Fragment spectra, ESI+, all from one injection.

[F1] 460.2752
73.029 100 <C3H5O2+>
87.045 5 <C4H7O2+>
89.060 95 <C4H9O2+>
133.086 39 <C6H13O3+>
ID: Likely formula C19H38O11 ([M+NH4]+, ion C19H42NO11+). Elutes at 10.0 min.
Ranked candidates for C19H38O11 [M+NH4]+: O=COCCOCCOCCOCCOCCOCCOCCOCCOCCO (in silico), p=0.21; something else, p=0.79

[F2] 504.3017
73.029 100 <C3H5O2+>
87.045 6 <C4H7O2+>
89.060 74 <C4H9O2+>
107.070 4 <C4H11O3+>
133.086 29 <C6H13O3+>
ID: Likely formula C21H42O12 ([M+NH4]+, ion C21H46NO12+). Elutes at 10.1 min.

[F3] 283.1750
89.060 100 <C4H9O2+>
90.063 5
133.086 25 <C6H13O3+>
ID: C12H26O7, [M+H]+: Hexaethylene glycol or an isomer (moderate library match). O(CCO)CCOCCOCCOCCOCCO. Elutes at 10.1 min.

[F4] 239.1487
58.066 13
89.060 100 <C4H9O2+>
90.063 6
133.086 20 <C6H13O3+>
ID: Ion formula C10H23O6+; adduct and structure open. Likely class: Organooxygen compounds. Possibly formed in the source. Elutes at 10.2 min.

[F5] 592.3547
73.029 100 <C3H5O2+>
87.045 6 <C4H7O2+>
89.060 62 <C4H9O2+>
91.058 10
133.086 19 <C6H13O3+>
147.044 5 <C9H7O2+>
285.009 5
ID: Likely formula C25H50O14 ([M+NH4]+, ion C25H54NO14+). Likely class: Carboxylic acids and derivatives. Elutes at 10.3 min.
Ranked candidates for C25H50O14 [M+NH4]+: O=COCCOCCOCCOCCOCCOCCOCCOCCOCCOCCOCCOCCO (in silico), p=0.19; COC(=O)COCCOCCOCCOCCOCCOCCOCCOCCOCCOCCOCCO, p=0.05; O=C(O)CCOCCOCCOCCOCCOCCOCCOCCOCCOCCOCCOCCO, p=0.04; something else, p=0.72

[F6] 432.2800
70.066 45
87.045 7 <C4H7O2+>
89.060 100 <C4H9O2+>
90.064 6
98.984 7
133.086 59 <C6H13O3+>
134.089 5
146.117 6
177.112 8 <C8H17O4+>
256.176 5
353.192 9
394.209 5
ID: Ion formula C18H42NO10+; adduct and structure open. Elutes at 10.5 min.

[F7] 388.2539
57.071 8 <C4H9+>
70.066 7
87.045 5 <C4H7O2+>
88.076 48
89.060 100 <C4H9O2+>
90.064 4
107.071 4 <C4H11O3+>
129.055 4 <C6H9O3+>
133.086 40 <C6H13O3+>
177.112 5 <C8H17O4+>
201.098 6
340.226 5
ID: Ion formula C16H38NO9+; adduct and structure open. Elutes at 11.0 min.

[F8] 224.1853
55.055 7 <C4H7+>
57.071 12 <C4H9+ from *CCCC>
83.086 5 <C6H11+>
89.060 100 <C4H9O2+ from *CCOCCO>
90.063 4
101.096 19 <C6H13O+ from *CCOCCCC>
105.070 4 <C8H9+>
107.071 6 <C4H11O3+ from *OCCOCCO>
133.086 22
145.122 6 <C8H17O2+ from *CCOCCOCCCC>
151.096 15 <C6H15O4+ from *OCCOCCOCCO>
155.974 6
177.956 5
207.185 24
ID: Best structure, with high confidence: Triethylene glycol monobutyl ether, CCCCOCCOCCOCCO (C10H22O4, [M+NH4]+). Elutes at 11.4 min.
Ranked candidates for C10H22O4 [M+NH4]+: Triethylene glycol monobutyl ether, CCCCOCCOCCOCCO, p=0.95; something else, p=0.05

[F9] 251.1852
55.055 7 <C4H7+>
57.071 15 <C4H9+ from *CCCC>
83.086 5 <C6H11+>
89.060 100 <C4H9O2+ from *CCOCCO>
90.063 5
98.985 7
101.096 14 <C6H13O+ from *CCOCCCC>
107.071 5 <C4H11O3+ from *OCCOCCO>
133.086 13 <C6H13O3+ from *CCOCCOCCO>
207.054 4
ID: Level 2: Tetraethyleneglycol monobutyl ether | C12H26O5 | [M+H]+ | CCCCOCCOCCOCCOCCO. Elutes at 11.6 min.

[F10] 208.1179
57.071 5 <C4H9+>
59.050 15 <C3H7O+>
87.045 100 <C4H7O2+>
88.048 5
89.060 21 <C4H9O2+>
139.982 4
155.977 10
ID: Likely formula C8H14O5 ([M+NH4]+, ion C8H18NO5+). Elutes at 11.6 min.

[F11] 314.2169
73.047 7
87.044 10 <C4H7O2+>
89.060 100 <C4H9O2+>
91.054 10 <C7H7+>
91.058 33
95.086 8 <C7H11+>
107.967 12
118.086 8
133.086 46 <C6H13O3+>
149.023 8
177.112 7
225.043 45
226.043 11
241.092 7
ID: Likely formula C13H28O7 ([M+NH4]+, ion C13H32NO7+). Elutes at 12.0 min.
Ranked candidates for C13H28O7 [M+NH4]+: hexaethylene glycol monomethyl ether, COCCOCCOCCOCCOCCOCCO, p=0.35; something else, p=0.65

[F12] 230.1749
69.071 13 <C5H9+>
81.070 14 <C6H9+>
83.086 22 <C6H11+>
93.070 12 <C7H9+>
101.060 10 <C5H9O2+>
107.086 9 <C8H11+>
129.055 17 <C6H9O3+>
147.065 16
149.132 54 <C11H17+>
166.159 61 <C11H20N+>
167.143 22 <C11H19O+>
184.169 15 <C11H22NO+>
212.164 100 <C12H22NO2+>
213.168 14
ID: Likely formula C12H23NO3 ([M+H]+, ion C12H24NO3+). Likely class: Fatty Acyls. Elutes at 12.1 min.
Ranked candidates for C12H23NO3 [M+H]+: 12-amino-12-oxododecanoic acid, NC(=O)CCCCCCCCCCC(=O)O (in silico), p=0.21; something else, p=0.79

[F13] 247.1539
55.019 35 <C3H3O+>
57.034 5 <C3H5O+>
59.050 77 <C3H7O+>
73.029 6 <C3H5O2+>
113.060 100 <C6H9O2+>
114.063 6
ID: Likely formula C12H22O5 ([M+H]+, ion C12H23O5+). Elutes at 12.3 min.

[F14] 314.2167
57.071 7 <C4H9+>
72.081 9
74.097 7
89.060 100 <C4H9O2+>
91.054 11 <C7H7+>
91.058 24
107.967 12
118.087 23
133.086 48 <C6H13O3+>
149.023 6
225.043 35
226.044 9
227.040 9
241.092 8
ID: Ion formula C13H32NO7+; adduct and structure open. Elutes at 12.4 min.

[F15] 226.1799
81.070 28 <C6H9+>
83.086 29 <C6H11+>
89.060 100
95.086 25 <C7H11+>
97.102 17 <C7H13+>
107.086 19 <C8H11+>
121.101 17 <C9H13+>
133.086 45
163.148 26 <C12H19+>
180.175 45 <C12H22N+>
195.122 35
207.185 90
208.189 16
226.180 19 <precursor>
ID: Ion formula C13H24NO2+; adduct and structure open. Elutes at 12.8 min.

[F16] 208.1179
59.050 16 <C3H7O+>
87.045 100 <C4H7O2+>
88.048 5
89.060 9 <C4H9O2+>
117.070 11
159.117 14
206.190 5
ID: Likely formula C8H14O5 ([M+NH4]+, ion C8H18NO5+). Elutes at 12.8 min.

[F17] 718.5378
55.055 19 <C4H7+>
57.071 56 <C4H9+>
67.055 38 <C5H7+>
69.071 62 <C5H9+>
71.086 63 <C5H11+>
81.070 64 <C6H9+>
83.086 59 <C6H11+>
85.102 48 <C6H13+>
95.086 100 <C7H11+>
97.102 45 <C7H13+>
109.101 56 <C8H13+>
121.101 21 <C9H13+>
123.117 21 <C9H15+>
135.117 22 <C10H15+>
ID: Ion formula C39H77NO8P+; adduct and structure open. Likely class: Glycerophospholipids. Elutes at 12.8 min.

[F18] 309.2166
70.066 9 <C4H8N+>
88.076 26 <C4H10NO+>
91.058 5
106.087 100 <C4H12NO2+>
225.042 4
239.095 15
283.030 7
285.046 4
307.162 10
ID: Likely formula C17H28N2O3 ([M+H]+, ion C17H29N2O3+). Elutes at 12.9 min.

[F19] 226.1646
67.055 4 <C5H7+>
81.070 7 <C6H9+>
89.060 100 <C4H9O2+>
90.063 5
93.070 5 <C7H9+>
95.086 7 <C7H11+>
107.071 11 <C4H11O3+>
133.086 44 <C6H13O3+>
151.096 8 <C6H15O4+>
177.112 5 <C8H17O4+>
181.951 5
195.122 36 <C8H19O5+>
207.185 81
208.189 14
ID: Likely formula C9H20O5 ([M+NH4]+, ion C9H24NO5+). Elutes at 13.2 min.
Ranked candidates for C9H20O5 [M+NH4]+: COCCOCCOCCOCCO, p=0.38; something else, p=0.62

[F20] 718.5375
55.055 22 <C4H7+>
57.071 67 <C4H9+>
67.055 40 <C5H7+>
69.071 49 <C5H9+>
71.086 75 <C5H11+>
81.070 72 <C6H9+>
83.086 61 <C6H11+>
85.102 45 <C6H13+>
95.086 100 <C7H11+>
97.102 49 <C7H13+>
109.101 56 <C8H13+>
121.101 24 <C9H13+>
123.117 20 <C9H15+>
135.117 21 <C10H15+>
ID: Ion formula C39H77NO8P+; adduct and structure open. Elutes at 13.3 min.

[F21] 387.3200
70.066 24 <C4H8N+>
87.045 4 <C4H7O2+>
89.060 92
115.087 100 <C5H11N2O+>
116.071 10 <C5H10NO2+>
116.090 6
133.086 50
177.112 8
ID: Likely formula C21H42N2O4 ([M+H]+, ion C21H43N2O4+). Likely class: Carboxylic acids and derivatives. Elutes at 13.3 min.

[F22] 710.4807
84.081 72 <C5H10N+>
86.097 9 <C5H12N+>
100.112 100 <C6H14N+>
128.107 13 <C7H14NO+>
129.102 8 <C6H13N2O+>
156.102 11 <C8H14NO2+>
197.164 12
241.191 11
286.176 9
311.208 17 <C14H31O7+>
312.230 10 <C16H30N3O3+>
357.212 8
413.275 10
424.291 10
ID: Likely formula C35H63N7O8 ([M+H]+, ion C35H64N7O8+). Elutes at 13.6 min.

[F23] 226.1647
89.060 100 <C4H9O2+>
90.064 5
95.086 4 <C7H11+>
107.071 11 <C4H11O3+>
133.086 43 <C6H13O3+>
151.096 8 <C6H15O4+>
177.112 6 <C8H17O4+>
195.123 36 <C8H19O5+>
207.185 78
208.189 15
ID: Likely formula C9H20O5 ([M+NH4]+, ion C9H24NO5+). Elutes at 13.6 min.
Ranked candidates for C9H20O5 [M+NH4]+: COCCOCCOCCOCCO, p=0.38; something else, p=0.62

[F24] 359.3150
57.034 9 <C3H5O+>
57.071 90 <C4H9+>
67.055 21 <C5H7+>
69.071 18 <C5H9+>
71.086 100 <C5H11+>
81.070 34 <C6H9+>
83.086 26 <C6H11+>
85.102 60 <C6H13+>
91.058 14
95.086 62 <C7H11+>
97.102 25 <C7H13+>
109.101 29 <C8H13+>
111.117 9 <C8H15+>
123.117 11 <C9H15+>
ID: Lipid MG 18:0 (C21H42O4, [M+H]+), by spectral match. Elutes at 13.9 min.

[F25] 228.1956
55.055 13 <C4H7+>
67.055 25 <C5H7+>
69.071 22 <C5H9+>
81.070 43 <C6H9+>
83.086 45 <C6H11+>
89.060 26
93.070 13 <C7H9+>
95.086 100 <C7H11+>
97.102 27 <C7H13+>
109.101 60 <C8H13+>
119.086 13 <C9H11+>
133.086 11
133.101 18 <C10H13+>
175.148 28 <C13H19+>
ID: Ion formula C13H26NO2+; adduct and structure open. Likely class: Fatty Acyls. Elutes at 14.1 min.

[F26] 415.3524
70.066 38 <C4H8N+>
115.087 100 <C5H11N2O+>
116.071 15 <C5H10NO2+>
116.090 5
ID: Likely formula C23H46N2O4 ([M+H]+, ion C23H47N2O4+). Likely class: Carboxylic acids and derivatives. Elutes at 14.5 min.
Ranked candidates for C23H46N2O4 [M+H]+: 3-hydroxyoctadecanoyl ornithine, CCCCCCCCCCCCCCCC(O)CC(=O)NC(CCCN)C(=O)O, p=0.20; something else, p=0.80

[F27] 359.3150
55.055 8 <C4H7+>
57.034 7 <C3H5O+>
57.071 100 <C4H9+>
67.055 21 <C5H7+>
69.071 19 <C5H9+>
71.086 98 <C5H11+>
72.090 7
81.070 40 <C6H9+>
83.086 24 <C6H11+>
85.102 61 <C6H13+>
95.086 62 <C7H11+>
97.102 26 <C7H13+>
109.101 32 <C8H13+>
123.117 12 <C9H15+>
ID: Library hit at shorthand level: MG 18:0 | C21H42O4 | [M+H]+. Elutes at 14.5 min.

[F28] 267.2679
57.071 100 <C4H9+>
59.050 25 <C3H7O+>
67.055 32 <C5H7+>
69.070 30 <C5H9+>
71.086 76 <C5H11+>
81.070 46 <C6H9+>
83.086 26 <C6H11+>
85.102 40 <C6H13+>
89.060 20
95.086 75 <C7H11+>
97.102 23 <C7H13+>
109.101 29 <C8H13+>
164.984 27
188.000 35
ID: Ion formula C18H35O+; adduct and structure open. Likely class: Fatty Acyls. Elutes at 14.6 min.

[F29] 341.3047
57.071 15 <C4H9+>
71.086 13 <C5H11+>
73.047 13
83.086 4 <C6H11+>
85.102 6 <C6H13+>
87.045 6 <C4H7O2+>
89.060 100
91.058 15
95.086 6 <C7H11+>
133.086 41
177.112 5
285.009 8
ID: Ion formula C21H41O3+; adduct and structure open. Elutes at 14.7 min.

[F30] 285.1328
71.050 18 <C4H7O+>
83.050 15 <C5H7O+>
89.060 4 <C4H9O2+>
101.060 12 <C5H9O2+>
107.049 100 <C7H7O+>
108.053 8
113.060 9 <C6H9O2+>
119.070 4 <C5H11O3+>
267.122 13
ID: Likely formula C14H20O6 ([M+H]+, ion C14H21O6+). Elutes at 14.9 min.
Ranked candidates for C14H20O6 [M+H]+: O=C(CCc1ccc(O)cc1)OCC(CO)(CO)CO (in silico), p=0.18; something else, p=0.82

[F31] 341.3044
57.034 8 <C3H5O+>
57.071 33 <C4H9+>
71.086 28 <C5H11+>
73.047 9
81.070 8 <C6H9+>
85.102 16 <C6H13+>
89.060 100
91.058 12
95.086 14 <C7H11+>
107.049 12 <C7H7O+>
133.086 44
149.059 12
163.111 8
267.122 9
ID: Ion formula C21H41O3+; adduct and structure open. Elutes at 15.0 min.

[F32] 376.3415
57.071 90
67.055 22
69.071 19
71.086 100 <C5H11+>
81.070 47 <C6H9+>
83.086 32 <C6H11+>
85.102 70 <C6H13+>
95.086 76 <C7H11+>
97.102 37 <C7H13+>
109.101 43 <C8H13+>
111.117 18 <C8H15+>
123.117 22 <C9H15+>
341.304 36
342.308 10
ID: Tentative: MG 18:0 (C21H42O4, [M+NH4]+). Elutes at 15.0 min.

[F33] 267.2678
55.055 17 <C4H7+>
57.071 100 <C4H9+>
67.055 34 <C5H7+>
69.071 33 <C5H9+>
71.086 80 <C5H11+>
81.070 47 <C6H9+>
83.086 27 <C6H11+>
85.102 39 <C6H13+>
95.086 77 <C7H11+>
97.102 25 <C7H13+>
105.070 17
109.101 29 <C8H13+>
164.984 18
188.000 25
ID: Ion formula C18H35O+; adduct and structure open. Likely class: Fatty Acyls. Elutes at 15.2 min.

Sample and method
Source: Theonella swinhoei
Acquired on: Q Exactive
Preparation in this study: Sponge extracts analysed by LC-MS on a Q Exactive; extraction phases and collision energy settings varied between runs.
Study: Theonella swinhoei (white chemotype)
Repository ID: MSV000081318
